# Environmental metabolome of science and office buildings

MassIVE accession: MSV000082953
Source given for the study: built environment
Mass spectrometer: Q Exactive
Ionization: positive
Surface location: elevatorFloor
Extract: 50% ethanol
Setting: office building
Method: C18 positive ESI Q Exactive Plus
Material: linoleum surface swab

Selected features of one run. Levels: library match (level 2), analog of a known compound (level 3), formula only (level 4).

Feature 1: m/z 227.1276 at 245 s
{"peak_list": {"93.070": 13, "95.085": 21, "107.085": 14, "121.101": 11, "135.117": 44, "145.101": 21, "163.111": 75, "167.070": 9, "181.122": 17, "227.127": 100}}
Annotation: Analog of Dodecanedioic acid (O=C(O)CCCCCCCCCCC(=O)O); mass difference -4.0313, -H4. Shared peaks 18, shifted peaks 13. Ion C12H19O4+, neutral C12H18O4. The formula is firmer than the structure.
Peaks: m/z 93.070 C7H9+ | m/z 95.085 C7H11+ | m/z 107.085 C8H11+ | m/z 121.101 C9H13+ | m/z 135.117 C10H15+ | m/z 145.101 C11H13+ | m/z 163.111 C11H15O+ | m/z 181.122 C11H17O2+ | m/z 227.127 C12H19O4+ (precursor)

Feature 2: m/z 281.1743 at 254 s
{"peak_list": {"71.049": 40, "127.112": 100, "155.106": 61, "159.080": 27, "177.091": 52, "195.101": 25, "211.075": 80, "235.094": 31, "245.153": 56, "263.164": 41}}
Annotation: Composition C16H25O4+; not identified further. Confidence 0.99.
Peaks: m/z 71.049 C4H7O+ | m/z 127.112 C8H15O+ | m/z 155.106 C9H15O2+ | m/z 177.091 C11H13O2+ | m/z 195.101 C11H15O3+ | m/z 245.153 C16H21O2+ | m/z 263.164 C16H23O3+

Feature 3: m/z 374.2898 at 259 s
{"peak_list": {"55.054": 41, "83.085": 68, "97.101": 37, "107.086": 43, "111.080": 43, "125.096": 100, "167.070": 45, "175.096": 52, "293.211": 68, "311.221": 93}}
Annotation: Composition C20H40NO5+; not identified further. Confidence 0.93.
Peaks: m/z 55.054 C4H7+ | m/z 83.085 C6H11+ | m/z 97.101 C7H13+ | m/z 107.086 C8H11+ | m/z 111.080 C7H11O+ | m/z 125.096 C8H13O+ | m/z 167.070 C9H11O3+ | m/z 175.096 C8H15O4+ | m/z 293.211 C18H29O3+ | m/z 311.221 C18H31O4+

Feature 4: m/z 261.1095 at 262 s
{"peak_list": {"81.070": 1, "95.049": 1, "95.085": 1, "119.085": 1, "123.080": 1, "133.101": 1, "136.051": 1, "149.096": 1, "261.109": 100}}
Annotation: Likely formula C13H18O4 ([M+Na]+, ion C13H18NaO4+). Confidence 0.90.
Peaks: m/z 81.070 C6H9+ | m/z 95.049 C6H7O+ | m/z 95.085 C7H11+ | m/z 119.085 C9H11+ | m/z 123.080 C8H11O+ | m/z 133.101 C10H13+ | m/z 149.096 C10H13O+ | m/z 261.109 C13H18NaO4+ (precursor)

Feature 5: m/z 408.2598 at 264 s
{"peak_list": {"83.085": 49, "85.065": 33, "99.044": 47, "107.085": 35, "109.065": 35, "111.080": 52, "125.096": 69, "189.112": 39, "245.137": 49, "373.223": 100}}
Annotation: Likely formula C19H34O8 ([M+NH4]+, ion C19H38NO8+). Confidence 0.93.
Peaks: m/z 83.085 C6H11+ | m/z 85.065 C5H9O+ | m/z 99.044 C5H7O2+ | m/z 107.085 C8H11+ | m/z 109.065 C7H9O+ | m/z 111.080 C7H11O+ | m/z 125.096 C8H13O+ | m/z 189.112 C9H17O4+ | m/z 245.137 C12H21O5+ | m/z 373.223 C19H33O7+

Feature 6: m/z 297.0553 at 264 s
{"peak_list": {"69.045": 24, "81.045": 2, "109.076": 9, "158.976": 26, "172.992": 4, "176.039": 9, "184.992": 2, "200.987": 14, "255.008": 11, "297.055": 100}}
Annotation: Formula C14H14Cl2N2O, ion [M+H]+. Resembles imazalil (C=CCOC(Cn1ccnc1)c1ccc(Cl)cc1Cl) but not peak for peak; possibly an isomer.
Peaks: m/z 69.045 C3H5N2+ | m/z 81.045 C4H5N2+ | m/z 109.076 C6H9N2+ | m/z 158.976 C7H5Cl2+ | m/z 172.992 C8H7Cl2+ | m/z 176.039 C11H9Cl+• | m/z 184.992 C9H7Cl2+ | m/z 200.987 C9H7Cl2O+ | m/z 255.008 C11H9Cl2N2O+ | m/z 297.055 C14H15Cl2N2O+ (precursor)

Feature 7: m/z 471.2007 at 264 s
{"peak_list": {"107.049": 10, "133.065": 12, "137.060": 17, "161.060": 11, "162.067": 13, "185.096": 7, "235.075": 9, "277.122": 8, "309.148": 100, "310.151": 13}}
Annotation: Tentative composition C26H31O8+. Confidence 0.75.
Peaks: m/z 107.049 C7H7O+ | m/z 133.065 C9H9O+ | m/z 137.060 C8H9O2+ | m/z 161.060 C10H9O2+ | m/z 162.067 C10H10O2+• | m/z 185.096 C13H13O+ | m/z 235.075 C16H11O2+ | m/z 277.122 C19H17O2+ | m/z 309.148 C20H21O3+

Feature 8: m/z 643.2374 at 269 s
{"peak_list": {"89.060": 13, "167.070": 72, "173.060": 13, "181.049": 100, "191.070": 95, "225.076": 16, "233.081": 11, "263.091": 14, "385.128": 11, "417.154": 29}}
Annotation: Likely formula C33H38O13 ([M+H]+, ion C33H39O13+). Confidence 0.88.
Peaks: m/z 89.060 C4H9O2+ | m/z 167.070 C9H11O3+ | m/z 173.060 C11H9O2+ | m/z 181.049 C9H9O4+ | m/z 191.070 C11H11O3+ | m/z 225.076 C11H13O5+ | m/z 233.081 C13H13O4+ | m/z 263.091 C14H15O5+ | m/z 385.128 C21H21O7+ | m/z 417.154 C22H25O8+
